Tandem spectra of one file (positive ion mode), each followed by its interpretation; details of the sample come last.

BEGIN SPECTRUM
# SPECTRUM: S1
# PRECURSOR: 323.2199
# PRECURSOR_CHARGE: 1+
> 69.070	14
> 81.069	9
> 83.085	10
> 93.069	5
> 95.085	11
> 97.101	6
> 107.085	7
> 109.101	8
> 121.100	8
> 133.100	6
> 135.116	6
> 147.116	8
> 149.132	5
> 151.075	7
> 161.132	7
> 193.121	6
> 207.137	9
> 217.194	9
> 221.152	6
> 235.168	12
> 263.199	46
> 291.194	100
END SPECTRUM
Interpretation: The ion is C19H31O4+. Retention 10.2 min.
Fragment ions: m/z 69.070 C5H9+; m/z 81.069 C6H9+; m/z 83.085 C6H11+; m/z 93.069 C7H9+; m/z 95.085 C7H11+; m/z 97.101 C7H13+; m/z 107.085 C8H11+; m/z 109.101 C8H13+; m/z 121.100 C9H13+; m/z 133.100 C10H13+; m/z 135.116 C10H15+; m/z 147.116 C11H15+; m/z 149.132 C11H17+; m/z 151.075 C9H11O2+; m/z 161.132 C12H17+; m/z 193.121 C12H17O2+; m/z 207.137 C13H19O2+; m/z 217.194 C16H25+; m/z 221.152 C14H21O2+; m/z 235.168 C15H23O2+ (loss of C4H8O2); m/z 263.199 C17H27O2+ (loss of C2H4O2); m/z 291.194 C18H27O3+ (loss of CH4O)

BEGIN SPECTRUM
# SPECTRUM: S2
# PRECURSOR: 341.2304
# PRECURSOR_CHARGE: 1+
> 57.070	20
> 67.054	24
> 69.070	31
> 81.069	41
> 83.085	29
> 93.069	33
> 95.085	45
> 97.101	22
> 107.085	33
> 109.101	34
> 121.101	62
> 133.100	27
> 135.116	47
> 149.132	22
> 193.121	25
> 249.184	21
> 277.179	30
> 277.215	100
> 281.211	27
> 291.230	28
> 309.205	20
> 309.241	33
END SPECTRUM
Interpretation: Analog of Nephromopsic acid (CCCCCCCCCCCCCC1OC(=O)C(C)C1C(=O)O); mass difference +13.9793, +O -H2. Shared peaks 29, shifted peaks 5. So [M+H]+ of C19H32O5. The formula is firmer than the structure. Retention 10.2 min.
Fragment ions: m/z 57.070 C4H9+; m/z 67.054 C5H7+; m/z 69.070 C5H9+; m/z 81.069 C6H9+; m/z 83.085 C6H11+; m/z 93.069 C7H9+; m/z 95.085 C7H11+; m/z 97.101 C7H13+; m/z 107.085 C8H11+; m/z 109.101 C8H13+; m/z 121.101 C9H13+; m/z 133.100 C10H13+; m/z 135.116 C10H15+; m/z 193.121 C12H17O2+; m/z 277.215 C18H29O2+ (loss of CH2O2 + H2O)

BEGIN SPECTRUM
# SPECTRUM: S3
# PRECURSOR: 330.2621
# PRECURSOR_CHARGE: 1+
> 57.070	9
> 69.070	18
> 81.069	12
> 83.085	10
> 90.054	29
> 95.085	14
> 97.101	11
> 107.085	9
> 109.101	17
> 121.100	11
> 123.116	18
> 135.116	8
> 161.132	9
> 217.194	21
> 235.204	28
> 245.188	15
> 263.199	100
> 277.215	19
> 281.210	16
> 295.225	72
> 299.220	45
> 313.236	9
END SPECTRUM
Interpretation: The ion is C18H36NO4+. Retention 10.3 min.
Fragment ions: m/z 57.070 C4H9+; m/z 69.070 C5H9+; m/z 81.069 C6H9+; m/z 83.085 C6H11+; m/z 90.054 C3H8NO2+; m/z 95.085 C7H11+; m/z 97.101 C7H13+; m/z 107.085 C8H11+; m/z 109.101 C8H13+; m/z 121.100 C9H13+; m/z 123.116 C9H15+; m/z 135.116 C10H15+; m/z 161.132 C12H17+; m/z 217.194 C16H25+; m/z 235.204 C16H27O+ (loss of C2H9NO3); m/z 245.188 C17H25O+ (loss of CH11NO3); m/z 263.199 C17H27O2+ (loss of CH9NO2); m/z 277.215 C18H29O2+ (loss of 2 H2O + NH3); m/z 281.210 C17H29O3+ (loss of CH7NO); m/z 295.225 C18H31O3+ (loss of H2O + NH3); m/z 299.220 C17H31O4+ (loss of CH5N); m/z 313.236 C18H33O4+ (loss of NH3)

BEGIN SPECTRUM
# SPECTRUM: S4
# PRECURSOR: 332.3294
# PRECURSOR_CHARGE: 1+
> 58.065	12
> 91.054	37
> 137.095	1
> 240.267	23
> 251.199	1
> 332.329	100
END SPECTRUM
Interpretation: The ion is C23H42N+. Likely class: Benzene and substituted derivatives. Retention 10.3 min.
Fragment ions: m/z 58.065 C3H8N+; m/z 91.054 C7H7+; m/z 240.267 C16H34N+ (loss of C7H8); m/z 332.329 precursor

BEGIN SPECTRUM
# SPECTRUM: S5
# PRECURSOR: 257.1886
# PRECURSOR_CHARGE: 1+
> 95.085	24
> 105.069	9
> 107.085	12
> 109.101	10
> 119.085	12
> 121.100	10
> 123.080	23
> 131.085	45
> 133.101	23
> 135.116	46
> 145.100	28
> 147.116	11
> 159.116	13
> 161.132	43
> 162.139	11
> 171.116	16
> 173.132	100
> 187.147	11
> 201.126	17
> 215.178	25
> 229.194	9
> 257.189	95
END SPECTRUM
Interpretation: The ion is C18H25O+. Retention 10.3 min.
Fragment ions: m/z 95.085 C7H11+; m/z 105.069 C8H9+; m/z 107.085 C8H11+; m/z 109.101 C8H13+; m/z 119.085 C9H11+; m/z 121.100 C9H13+; m/z 123.080 C8H11O+; m/z 131.085 C10H11+; m/z 133.101 C10H13+; m/z 135.116 C10H15+; m/z 145.100 C11H13+; m/z 147.116 C11H15+; m/z 159.116 C12H15+ (loss of C6H10O); m/z 161.132 C12H17+ (loss of C6H8O); m/z 162.139 C12H18+•; m/z 171.116 C13H15+ (loss of C5H10O); m/z 173.132 C13H17+ (loss of C5H8O); m/z 187.147 C14H19+ (loss of C4H6O); m/z 201.126 C14H17O+ (loss of C4H8); m/z 215.178 C16H23+ (loss of C2H2O); m/z 229.194 C17H25+ (loss of CO); m/z 257.189 precursor

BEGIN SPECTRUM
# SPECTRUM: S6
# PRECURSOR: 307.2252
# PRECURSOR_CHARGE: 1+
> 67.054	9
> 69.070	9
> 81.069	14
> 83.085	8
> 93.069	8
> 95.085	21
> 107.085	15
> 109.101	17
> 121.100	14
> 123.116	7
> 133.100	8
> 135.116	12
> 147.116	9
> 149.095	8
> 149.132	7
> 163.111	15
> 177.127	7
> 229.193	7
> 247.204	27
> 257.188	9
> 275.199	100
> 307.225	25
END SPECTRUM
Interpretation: The ion is C19H31O3+. Retention 10.3 min.
Fragment ions: m/z 67.054 C5H7+; m/z 69.070 C5H9+; m/z 81.069 C6H9+; m/z 83.085 C6H11+; m/z 93.069 C7H9+; m/z 95.085 C7H11+; m/z 107.085 C8H11+; m/z 109.101 C8H13+; m/z 121.100 C9H13+; m/z 123.116 C9H15+; m/z 133.100 C10H13+; m/z 135.116 C10H15+; m/z 147.116 C11H15+; m/z 149.095 C10H13O+; m/z 149.132 C11H17+; m/z 163.111 C11H15O+; m/z 177.127 C12H17O+; m/z 229.193 C17H25+ (loss of C2H6O3); m/z 247.204 C17H27O+ (loss of C2H4O2); m/z 257.188 C18H25O+ (loss of CH6O2); m/z 275.199 C18H27O2+ (loss of CH4O); m/z 307.225 precursor

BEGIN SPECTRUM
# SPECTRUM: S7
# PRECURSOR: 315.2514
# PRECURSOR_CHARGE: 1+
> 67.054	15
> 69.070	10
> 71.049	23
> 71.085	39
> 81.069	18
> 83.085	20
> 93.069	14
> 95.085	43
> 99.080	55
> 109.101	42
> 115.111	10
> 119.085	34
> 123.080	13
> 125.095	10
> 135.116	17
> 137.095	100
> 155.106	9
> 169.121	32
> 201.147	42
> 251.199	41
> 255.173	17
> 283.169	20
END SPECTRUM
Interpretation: Likely formula C18H34O4 ([M+H]+, ion C18H35O4+). Retention 10.3 min.
Fragment ions: m/z 67.054 C5H7+; m/z 69.070 C5H9+; m/z 71.049 C4H7O+; m/z 71.085 C5H11+; m/z 81.069 C6H9+; m/z 83.085 C6H11+; m/z 93.069 C7H9+; m/z 95.085 C7H11+; m/z 99.080 C6H11O+; m/z 109.101 C8H13+; m/z 115.111 C7H15O+; m/z 119.085 C9H11+; m/z 123.080 C8H11O+; m/z 125.095 C8H13O+; m/z 135.116 C10H15+; m/z 137.095 C9H13O+; m/z 155.106 C9H15O2+; m/z 169.121 C10H17O2+; m/z 201.147 C11H21O3+; m/z 251.199 C16H27O2+ (loss of C2H8O2)

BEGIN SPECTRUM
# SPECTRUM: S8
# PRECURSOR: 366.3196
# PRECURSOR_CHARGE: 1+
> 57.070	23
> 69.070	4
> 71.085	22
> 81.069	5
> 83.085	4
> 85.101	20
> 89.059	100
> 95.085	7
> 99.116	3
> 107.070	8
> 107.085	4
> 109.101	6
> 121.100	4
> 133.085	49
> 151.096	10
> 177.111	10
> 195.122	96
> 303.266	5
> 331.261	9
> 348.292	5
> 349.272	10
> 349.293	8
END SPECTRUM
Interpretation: Likely formula C19H40O5 ([M+NH4]+, ion C19H44NO5+). Retention 10.3 min.
Possible structures for C19H40O5 [M+NH4]+ (probability): 2-[2-[2-(2-undecoxyethoxy)ethoxy]ethoxy]ethanol, CCCCCCCCCCCOCCOCCOCCOCCO, p=0.50; 2-[2-[2-[2-(9-methyldecoxy)ethoxy]ethoxy]ethoxy]ethanol, CC(C)CCCCCCCCOCCOCCOCCOCCO, p=0.04; something else, p=0.46
Fragment ions: m/z 57.070 C4H9+; m/z 69.070 C5H9+; m/z 71.085 C5H11+; m/z 81.069 C6H9+; m/z 83.085 C6H11+; m/z 85.101 C6H13+; m/z 95.085 C7H11+; m/z 107.070 C4H11O3+; m/z 107.085 C8H11+; m/z 109.101 C8H13+; m/z 121.100 C9H13+; m/z 151.096 C6H15O4+; m/z 195.122 C8H19O5+; m/z 349.293 C19H41O5+ (loss of NH3)

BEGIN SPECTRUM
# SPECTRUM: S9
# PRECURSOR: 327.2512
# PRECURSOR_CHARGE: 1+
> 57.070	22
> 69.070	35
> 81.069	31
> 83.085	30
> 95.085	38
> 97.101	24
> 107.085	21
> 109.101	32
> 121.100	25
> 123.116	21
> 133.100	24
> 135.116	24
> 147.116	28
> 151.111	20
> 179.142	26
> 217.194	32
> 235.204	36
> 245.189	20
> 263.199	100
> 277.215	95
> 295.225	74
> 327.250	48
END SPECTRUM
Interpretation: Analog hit: FA 18:1;O methyl ester | [M+H-H2O]+ | delta +31.9898 | +O2. (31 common, 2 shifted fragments) That gives C19H35O4+. The scaffold is a hypothesis. Retention 10.3 min.
Fragment ions: m/z 57.070 C4H9+; m/z 69.070 C5H9+; m/z 81.069 C6H9+; m/z 83.085 C6H11+; m/z 95.085 C7H11+; m/z 97.101 C7H13+; m/z 107.085 C8H11+; m/z 109.101 C8H13+; m/z 121.100 C9H13+; m/z 123.116 C9H15+; m/z 133.100 C10H13+; m/z 135.116 C10H15+; m/z 147.116 C11H15+; m/z 151.111 C10H15O+; m/z 179.142 C12H19O+; m/z 277.215 C18H29O2+ (loss of CH6O2); m/z 295.225 C18H31O3+ (loss of CH4O); m/z 327.250 precursor

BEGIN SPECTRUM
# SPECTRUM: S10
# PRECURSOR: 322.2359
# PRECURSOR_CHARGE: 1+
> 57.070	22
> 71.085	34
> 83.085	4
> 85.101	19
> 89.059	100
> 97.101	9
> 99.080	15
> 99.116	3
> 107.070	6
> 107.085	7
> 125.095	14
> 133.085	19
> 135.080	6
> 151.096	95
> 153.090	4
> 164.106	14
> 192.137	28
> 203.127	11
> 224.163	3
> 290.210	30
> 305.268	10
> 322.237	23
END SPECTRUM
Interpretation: Likely formula C19H31NO3 ([M+H]+, ion C19H32NO3+). Likely class: Organooxygen compounds. Retention 10.3 min.
Fragment ions: m/z 57.070 C4H9+; m/z 71.085 C5H11+; m/z 85.101 C6H13+; m/z 97.101 C7H13+; m/z 99.080 C6H11O+; m/z 107.070 C4H11O3+; m/z 107.085 C8H11+; m/z 125.095 C8H13O+; m/z 135.080 C9H11O+; m/z 164.106 C10H14NO+; m/z 192.137 C12H18NO+; m/z 290.210 C18H28NO2+ (loss of CH4O); m/z 322.237 precursor

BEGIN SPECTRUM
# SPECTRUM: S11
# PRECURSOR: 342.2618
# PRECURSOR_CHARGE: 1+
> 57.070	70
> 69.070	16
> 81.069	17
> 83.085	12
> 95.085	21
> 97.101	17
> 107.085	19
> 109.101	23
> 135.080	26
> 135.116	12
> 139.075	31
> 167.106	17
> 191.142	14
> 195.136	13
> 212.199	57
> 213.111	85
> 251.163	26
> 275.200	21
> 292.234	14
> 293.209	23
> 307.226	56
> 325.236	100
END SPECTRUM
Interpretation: The ion is C19H36NO4+. Retention 10.3 min.
Fragment ions: m/z 57.070 C4H9+; m/z 69.070 C5H9+; m/z 81.069 C6H9+; m/z 83.085 C6H11+; m/z 95.085 C7H11+; m/z 97.101 C7H13+; m/z 107.085 C8H11+; m/z 109.101 C8H13+; m/z 135.080 C9H11O+; m/z 135.116 C10H15+; m/z 139.075 C8H11O2+; m/z 167.106 C10H15O2+; m/z 195.136 C12H19O2+; m/z 212.199 C13H26NO+; m/z 213.111 C11H17O4+; m/z 275.200 C18H27O2+ (loss of CH9NO2); m/z 293.209 C18H29O3+ (loss of CH7NO); m/z 307.226 C19H31O3+ (loss of H2O + NH3); m/z 325.236 C19H33O4+ (loss of NH3)

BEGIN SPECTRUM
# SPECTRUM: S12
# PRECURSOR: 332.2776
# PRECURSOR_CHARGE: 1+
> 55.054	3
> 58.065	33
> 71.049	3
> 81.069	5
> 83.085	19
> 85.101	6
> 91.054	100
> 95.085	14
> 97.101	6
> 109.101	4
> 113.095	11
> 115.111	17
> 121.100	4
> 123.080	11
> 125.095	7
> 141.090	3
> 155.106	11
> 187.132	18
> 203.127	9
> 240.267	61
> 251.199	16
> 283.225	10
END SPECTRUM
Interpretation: The ion is C18H38NO4+. Retention 10.3 min.
Fragment ions: m/z 81.069 C6H9+; m/z 83.085 C6H11+; m/z 85.101 C6H13+; m/z 91.054 C7H7+; m/z 95.085 C7H11+; m/z 97.101 C7H13+; m/z 109.101 C8H13+; m/z 113.095 C7H13O+; m/z 115.111 C7H15O+; m/z 121.100 C9H13+; m/z 123.080 C8H11O+; m/z 125.095 C8H13O+; m/z 155.106 C9H15O2+; m/z 187.132 C10H19O3+; m/z 203.127 C10H19O4+; m/z 240.267 C16H34N+ (loss of C2H4O4); m/z 251.199 C16H27O2+ (loss of C2H11NO2); m/z 283.225 C17H31O3+ (loss of CH7NO)

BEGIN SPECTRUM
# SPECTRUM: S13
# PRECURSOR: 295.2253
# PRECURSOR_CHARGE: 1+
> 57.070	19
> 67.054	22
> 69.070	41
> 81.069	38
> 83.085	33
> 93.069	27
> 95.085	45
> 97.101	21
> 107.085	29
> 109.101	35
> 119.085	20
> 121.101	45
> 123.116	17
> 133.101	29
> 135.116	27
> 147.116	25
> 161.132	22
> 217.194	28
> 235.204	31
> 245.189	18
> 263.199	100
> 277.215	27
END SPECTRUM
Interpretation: The ion is C18H31O3+. May be an in-source fragment of S9. Retention 10.4 min.
Fragment ions: m/z 57.070 C4H9+; m/z 67.054 C5H7+; m/z 69.070 C5H9+; m/z 81.069 C6H9+; m/z 83.085 C6H11+; m/z 93.069 C7H9+; m/z 95.085 C7H11+; m/z 97.101 C7H13+; m/z 107.085 C8H11+; m/z 109.101 C8H13+; m/z 119.085 C9H11+; m/z 121.101 C9H13+; m/z 123.116 C9H15+; m/z 133.101 C10H13+; m/z 135.116 C10H15+; m/z 147.116 C11H15+; m/z 161.132 C12H17+; m/z 217.194 C16H25+ (loss of C2H6O3); m/z 235.204 C16H27O+ (loss of C2H4O2); m/z 245.189 C17H25O+ (loss of CH6O2); m/z 263.199 C17H27O2+ (loss of CH4O); m/z 277.215 C18H29O2+ (loss of H2O)

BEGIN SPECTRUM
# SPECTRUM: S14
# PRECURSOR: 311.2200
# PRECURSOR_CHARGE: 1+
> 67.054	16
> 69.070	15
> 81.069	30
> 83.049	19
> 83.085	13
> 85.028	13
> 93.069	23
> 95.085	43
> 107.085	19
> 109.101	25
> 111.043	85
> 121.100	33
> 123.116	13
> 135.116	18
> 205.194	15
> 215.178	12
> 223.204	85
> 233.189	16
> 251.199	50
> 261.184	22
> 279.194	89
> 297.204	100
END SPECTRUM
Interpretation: The ion is C18H31O4+. Retention 10.4 min.
Fragment ions: m/z 67.054 C5H7+; m/z 69.070 C5H9+; m/z 81.069 C6H9+; m/z 83.049 C5H7O+; m/z 83.085 C6H11+; m/z 85.028 C4H5O2+; m/z 93.069 C7H9+; m/z 95.085 C7H11+; m/z 107.085 C8H11+; m/z 109.101 C8H13+; m/z 111.043 C6H7O2+; m/z 121.100 C9H13+; m/z 123.116 C9H15+; m/z 135.116 C10H15+; m/z 205.194 C15H25+; m/z 215.178 C16H23+ (loss of C2H8O4); m/z 223.204 C15H27O+ (loss of C3H4O3); m/z 233.189 C16H25O+ (loss of C2H6O3); m/z 251.199 C16H27O2+ (loss of C2H4O2); m/z 261.184 C17H25O2+ (loss of CH6O2); m/z 279.194 C17H27O3+ (loss of CH4O); m/z 297.204 C17H29O4+ (loss of CH2)

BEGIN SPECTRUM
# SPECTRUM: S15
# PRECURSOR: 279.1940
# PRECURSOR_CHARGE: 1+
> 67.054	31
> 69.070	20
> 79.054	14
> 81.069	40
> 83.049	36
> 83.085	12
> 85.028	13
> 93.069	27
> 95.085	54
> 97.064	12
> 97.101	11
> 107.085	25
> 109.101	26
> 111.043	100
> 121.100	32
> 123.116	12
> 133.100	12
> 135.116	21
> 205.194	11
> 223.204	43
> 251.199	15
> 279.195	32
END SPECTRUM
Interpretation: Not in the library, but it fragments like FA 18:4 offset by +1.9793 = +O -CH2. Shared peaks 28, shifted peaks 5. That gives C17H26O3 ([M+H]+). Treat the relationship as a lead only. May be an in-source fragment of S14. Retention 10.4 min.
Fragment ions: m/z 67.054 C5H7+; m/z 69.070 C5H9+; m/z 79.054 C6H7+; m/z 81.069 C6H9+; m/z 83.049 C5H7O+; m/z 83.085 C6H11+; m/z 85.028 C4H5O2+; m/z 93.069 C7H9+; m/z 95.085 C7H11+; m/z 97.064 C6H9O+; m/z 107.085 C8H11+; m/z 109.101 C8H13+; m/z 111.043 C6H7O2+; m/z 121.100 C9H13+; m/z 123.116 C9H15+; m/z 133.100 C10H13+; m/z 135.116 C10H15+; m/z 279.195 precursor

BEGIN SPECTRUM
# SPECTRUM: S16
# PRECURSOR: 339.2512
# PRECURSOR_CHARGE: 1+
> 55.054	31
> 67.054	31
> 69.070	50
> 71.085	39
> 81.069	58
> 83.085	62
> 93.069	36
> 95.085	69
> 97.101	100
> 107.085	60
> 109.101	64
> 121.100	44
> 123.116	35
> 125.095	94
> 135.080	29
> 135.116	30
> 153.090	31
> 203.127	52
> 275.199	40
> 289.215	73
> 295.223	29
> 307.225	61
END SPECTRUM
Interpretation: Level 3: related to FA 18:2;O, with +C2H2O (+42.0106 Da). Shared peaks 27, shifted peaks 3. Ion C20H35O4+, neutral C20H34O4. Treat the relationship as a lead only. Retention 10.4 min.
Fragment ions: m/z 55.054 C4H7+; m/z 67.054 C5H7+; m/z 69.070 C5H9+; m/z 71.085 C5H11+; m/z 81.069 C6H9+; m/z 83.085 C6H11+; m/z 93.069 C7H9+; m/z 95.085 C7H11+; m/z 97.101 C7H13+; m/z 107.085 C8H11+; m/z 109.101 C8H13+; m/z 121.100 C9H13+; m/z 123.116 C9H15+; m/z 125.095 C8H13O+; m/z 135.080 C9H11O+; m/z 135.116 C10H15+; m/z 153.090 C9H13O2+

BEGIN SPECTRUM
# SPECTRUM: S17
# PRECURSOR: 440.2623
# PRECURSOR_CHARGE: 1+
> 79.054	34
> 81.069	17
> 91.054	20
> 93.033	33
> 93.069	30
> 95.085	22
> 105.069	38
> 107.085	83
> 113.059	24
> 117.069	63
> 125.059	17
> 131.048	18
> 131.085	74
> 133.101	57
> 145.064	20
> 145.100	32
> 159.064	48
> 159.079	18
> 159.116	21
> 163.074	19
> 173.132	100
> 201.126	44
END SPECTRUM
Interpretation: Likely formula C23H34O7 ([M+NH4]+, ion C23H38NO7+). Retention 10.4 min.
Fragment ions: m/z 79.054 C6H7+; m/z 81.069 C6H9+; m/z 91.054 C7H7+; m/z 93.033 C6H5O+; m/z 93.069 C7H9+; m/z 95.085 C7H11+; m/z 105.069 C8H9+; m/z 107.085 C8H11+; m/z 113.059 C6H9O2+; m/z 117.069 C9H9+; m/z 125.059 C7H9O2+; m/z 131.048 C9H7O+; m/z 131.085 C10H11+; m/z 133.101 C10H13+; m/z 145.064 C10H9O+; m/z 145.100 C11H13+; m/z 159.064 C7H11O4+; m/z 159.079 C11H11O+; m/z 159.116 C12H15+; m/z 163.074 C10H11O2+; m/z 173.132 C13H17+; m/z 201.126 C14H17O+

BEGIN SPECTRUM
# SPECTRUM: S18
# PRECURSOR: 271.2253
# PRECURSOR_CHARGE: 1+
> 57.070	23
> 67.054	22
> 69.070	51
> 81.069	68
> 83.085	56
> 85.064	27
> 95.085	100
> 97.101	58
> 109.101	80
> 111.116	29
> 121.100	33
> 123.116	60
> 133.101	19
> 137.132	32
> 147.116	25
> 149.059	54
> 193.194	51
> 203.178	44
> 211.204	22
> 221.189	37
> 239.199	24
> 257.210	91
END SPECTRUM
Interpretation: The ion is C16H31O3+. Likely class: Fatty Acyls. Retention 10.4 min.
Fragment ions: m/z 57.070 C4H9+; m/z 67.054 C5H7+; m/z 69.070 C5H9+; m/z 81.069 C6H9+; m/z 83.085 C6H11+; m/z 85.064 C5H9O+; m/z 95.085 C7H11+; m/z 97.101 C7H13+; m/z 109.101 C8H13+; m/z 111.116 C8H15+; m/z 121.100 C9H13+; m/z 123.116 C9H15+; m/z 133.101 C10H13+; m/z 137.132 C10H17+; m/z 147.116 C11H15+; m/z 193.194 C14H25+ (loss of C2H6O3); m/z 203.178 C15H23+ (loss of CH8O3); m/z 211.204 C14H27O+ (loss of C2H4O2); m/z 221.189 C15H25O+ (loss of CH6O2); m/z 239.199 C15H27O2+ (loss of CH4O); m/z 257.210 C15H29O3+ (loss of CH2)

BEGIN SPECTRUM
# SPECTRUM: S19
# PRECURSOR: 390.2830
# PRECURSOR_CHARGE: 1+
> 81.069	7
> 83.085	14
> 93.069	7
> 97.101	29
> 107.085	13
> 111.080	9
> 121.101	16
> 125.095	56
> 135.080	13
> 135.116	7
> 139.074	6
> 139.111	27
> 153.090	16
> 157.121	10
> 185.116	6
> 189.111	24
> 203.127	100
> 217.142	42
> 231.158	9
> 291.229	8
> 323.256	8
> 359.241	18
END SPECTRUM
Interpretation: The ion is C20H40NO6+. Retention 10.4 min.
Fragment ions: m/z 81.069 C6H9+; m/z 83.085 C6H11+; m/z 93.069 C7H9+; m/z 97.101 C7H13+; m/z 107.085 C8H11+; m/z 111.080 C7H11O+; m/z 121.101 C9H13+; m/z 125.095 C8H13O+; m/z 135.080 C9H11O+; m/z 135.116 C10H15+; m/z 139.074 C8H11O2+; m/z 139.111 C9H15O+; m/z 153.090 C9H13O2+; m/z 157.121 C9H17O2+; m/z 185.116 C10H17O3+; m/z 189.111 C9H17O4+; m/z 203.127 C10H19O4+; m/z 217.142 C11H21O4+; m/z 231.158 C12H23O4+; m/z 359.241 C19H35O6+ (loss of CH5N)

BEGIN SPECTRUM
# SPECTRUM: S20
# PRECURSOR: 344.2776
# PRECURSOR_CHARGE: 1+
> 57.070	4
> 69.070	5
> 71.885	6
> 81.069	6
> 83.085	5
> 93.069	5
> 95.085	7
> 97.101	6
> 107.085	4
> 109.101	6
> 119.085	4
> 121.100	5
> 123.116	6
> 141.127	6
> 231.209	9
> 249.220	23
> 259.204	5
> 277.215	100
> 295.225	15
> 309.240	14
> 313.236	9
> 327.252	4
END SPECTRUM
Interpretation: The ion is C19H38NO4+. Retention 10.4 min.
Fragment ions: m/z 57.070 C4H9+; m/z 69.070 C5H9+; m/z 81.069 C6H9+; m/z 83.085 C6H11+; m/z 93.069 C7H9+; m/z 95.085 C7H11+; m/z 97.101 C7H13+; m/z 107.085 C8H11+; m/z 109.101 C8H13+; m/z 119.085 C9H11+; m/z 121.100 C9H13+; m/z 123.116 C9H15+; m/z 141.127 C9H17O+; m/z 231.209 C17H27+; m/z 249.220 C17H29O+ (loss of C2H9NO3); m/z 259.204 C18H27O+ (loss of CH11NO3); m/z 277.215 C18H29O2+ (loss of CH9NO2); m/z 295.225 C18H31O3+ (loss of CH7NO); m/z 309.240 C19H33O3+ (loss of H2O + NH3); m/z 313.236 C18H33O4+ (loss of CH5N); m/z 327.252 C19H35O4+ (loss of NH3)

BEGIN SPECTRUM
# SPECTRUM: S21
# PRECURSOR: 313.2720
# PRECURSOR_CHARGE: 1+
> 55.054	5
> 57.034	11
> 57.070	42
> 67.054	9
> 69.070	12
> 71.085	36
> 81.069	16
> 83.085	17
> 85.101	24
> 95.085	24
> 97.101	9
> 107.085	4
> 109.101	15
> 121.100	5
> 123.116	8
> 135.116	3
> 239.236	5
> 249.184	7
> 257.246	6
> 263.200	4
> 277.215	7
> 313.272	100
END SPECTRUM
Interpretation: The ion is C19H37O3+. Retention 10.4 min.
Fragment ions: m/z 55.054 C4H7+; m/z 57.034 C3H5O+; m/z 57.070 C4H9+; m/z 67.054 C5H7+; m/z 69.070 C5H9+; m/z 71.085 C5H11+; m/z 81.069 C6H9+; m/z 83.085 C6H11+; m/z 85.101 C6H13+; m/z 95.085 C7H11+; m/z 97.101 C7H13+; m/z 107.085 C8H11+; m/z 109.101 C8H13+; m/z 121.100 C9H13+; m/z 123.116 C9H15+; m/z 135.116 C10H15+; m/z 239.236 C16H31O+ (loss of C3H6O2); m/z 257.246 C16H33O2+ (loss of C3H4O); m/z 313.272 precursor

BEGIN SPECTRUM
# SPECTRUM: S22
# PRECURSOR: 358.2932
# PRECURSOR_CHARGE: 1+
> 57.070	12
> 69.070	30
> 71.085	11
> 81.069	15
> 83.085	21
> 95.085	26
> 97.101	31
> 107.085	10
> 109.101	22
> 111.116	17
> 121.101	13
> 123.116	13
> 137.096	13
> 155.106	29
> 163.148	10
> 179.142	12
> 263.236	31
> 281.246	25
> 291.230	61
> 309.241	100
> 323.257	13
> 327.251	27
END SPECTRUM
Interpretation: Likely formula C20H36O4 ([M+NH4]+, ion C20H40NO4+). Retention 10.4 min.
Fragment ions: m/z 57.070 C4H9+; m/z 69.070 C5H9+; m/z 71.085 C5H11+; m/z 81.069 C6H9+; m/z 83.085 C6H11+; m/z 95.085 C7H11+; m/z 97.101 C7H13+; m/z 107.085 C8H11+; m/z 109.101 C8H13+; m/z 111.116 C8H15+; m/z 121.101 C9H13+; m/z 123.116 C9H15+; m/z 137.096 C9H13O+; m/z 155.106 C9H15O2+; m/z 163.148 C12H19+; m/z 179.142 C12H19O+; m/z 263.236 C18H31O+ (loss of C2H9NO3); m/z 281.246 C18H33O2+ (loss of C2H7NO2); m/z 291.230 C19H31O2+ (loss of CH9NO2); m/z 309.241 C19H33O3+ (loss of CH7NO); m/z 323.257 C20H35O3+ (loss of H2O + NH3); m/z 327.251 C19H35O4+ (loss of CH5N)

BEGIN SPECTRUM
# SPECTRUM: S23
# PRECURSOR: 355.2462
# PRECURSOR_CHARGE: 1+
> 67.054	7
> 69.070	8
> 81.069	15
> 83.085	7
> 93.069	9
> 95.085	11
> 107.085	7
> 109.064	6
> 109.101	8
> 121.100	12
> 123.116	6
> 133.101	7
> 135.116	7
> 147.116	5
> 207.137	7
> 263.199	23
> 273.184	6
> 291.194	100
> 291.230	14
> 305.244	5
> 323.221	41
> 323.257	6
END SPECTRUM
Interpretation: Likely formula C20H34O5 ([M+H]+, ion C20H35O5+). Retention 10.5 min.
Fragment ions: m/z 67.054 C5H7+; m/z 69.070 C5H9+; m/z 81.069 C6H9+; m/z 83.085 C6H11+; m/z 93.069 C7H9+; m/z 95.085 C7H11+; m/z 107.085 C8H11+; m/z 109.064 C7H9O+; m/z 109.101 C8H13+; m/z 121.100 C9H13+; m/z 123.116 C9H15+; m/z 133.101 C10H13+; m/z 135.116 C10H15+; m/z 147.116 C11H15+; m/z 207.137 C13H19O2+; m/z 263.199 C17H27O2+ (loss of C3H8O3); m/z 273.184 C18H25O2+ (loss of C2H10O3); m/z 291.194 C18H27O3+ (loss of C2H8O2); m/z 291.230 C19H31O2+ (loss of CH2O2 + H2O)

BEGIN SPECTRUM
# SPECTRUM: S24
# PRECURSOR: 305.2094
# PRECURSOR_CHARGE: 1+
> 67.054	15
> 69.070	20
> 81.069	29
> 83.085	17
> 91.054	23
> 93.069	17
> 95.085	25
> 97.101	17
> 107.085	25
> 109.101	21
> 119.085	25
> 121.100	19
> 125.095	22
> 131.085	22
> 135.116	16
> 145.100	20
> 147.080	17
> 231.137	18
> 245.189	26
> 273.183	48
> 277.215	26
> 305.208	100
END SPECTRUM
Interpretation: The ion is C19H29O3+. Retention 10.5 min.
Fragment ions: m/z 67.054 C5H7+; m/z 69.070 C5H9+; m/z 81.069 C6H9+; m/z 83.085 C6H11+; m/z 91.054 C7H7+; m/z 93.069 C7H9+; m/z 95.085 C7H11+; m/z 97.101 C7H13+; m/z 107.085 C8H11+; m/z 109.101 C8H13+; m/z 119.085 C9H11+; m/z 121.100 C9H13+; m/z 125.095 C8H13O+; m/z 131.085 C10H11+; m/z 135.116 C10H15+; m/z 145.100 C11H13+; m/z 147.080 C10H11O+; m/z 231.137 C15H19O2+ (loss of C4H10O); m/z 245.189 C17H25O+ (loss of C2H4O2); m/z 273.183 C18H25O2+ (loss of CH4O); m/z 277.215 C18H29O2+ (loss of CO); m/z 305.208 precursor

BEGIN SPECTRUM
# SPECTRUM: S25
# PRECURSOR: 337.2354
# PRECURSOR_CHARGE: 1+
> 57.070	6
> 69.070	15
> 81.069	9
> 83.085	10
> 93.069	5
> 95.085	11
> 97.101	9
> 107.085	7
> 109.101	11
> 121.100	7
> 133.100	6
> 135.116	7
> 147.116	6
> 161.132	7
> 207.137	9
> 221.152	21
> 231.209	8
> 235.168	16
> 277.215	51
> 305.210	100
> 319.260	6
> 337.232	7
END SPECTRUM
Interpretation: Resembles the [M+H-2H2O]+ spectrum of Canangalia H (COC(=O)C=C(C)CCC1C(C)(O)CCC(O)C1(C)C, m/z 249.1849); the precursor differs by +C4H8O2. (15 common, 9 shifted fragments) That gives C20H33O4+. The formula is firmer than the structure. Retention 10.5 min.
Fragment ions: m/z 57.070 C4H9+; m/z 69.070 C5H9+; m/z 81.069 C6H9+; m/z 83.085 C6H11+; m/z 93.069 C7H9+; m/z 95.085 C7H11+; m/z 107.085 C8H11+; m/z 109.101 C8H13+; m/z 121.100 C9H13+; m/z 133.100 C10H13+; m/z 135.116 C10H15+; m/z 147.116 C11H15+; m/z 161.132 C12H17+; m/z 207.137 C13H19O2+; m/z 221.152 C14H21O2+; m/z 235.168 C15H23O2+; m/z 277.215 C18H29O2+ (loss of C2H4O2); m/z 305.210 C19H29O3+ (loss of CH4O); m/z 337.232 precursor

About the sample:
Source given for the study: environmental samples
Preparation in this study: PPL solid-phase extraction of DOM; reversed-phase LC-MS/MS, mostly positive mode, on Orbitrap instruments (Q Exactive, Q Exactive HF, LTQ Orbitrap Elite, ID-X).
Run details: extract: PPL solid-phase extraction; method: laboratory 30; material: algae extract 5% in marine DOM
Study: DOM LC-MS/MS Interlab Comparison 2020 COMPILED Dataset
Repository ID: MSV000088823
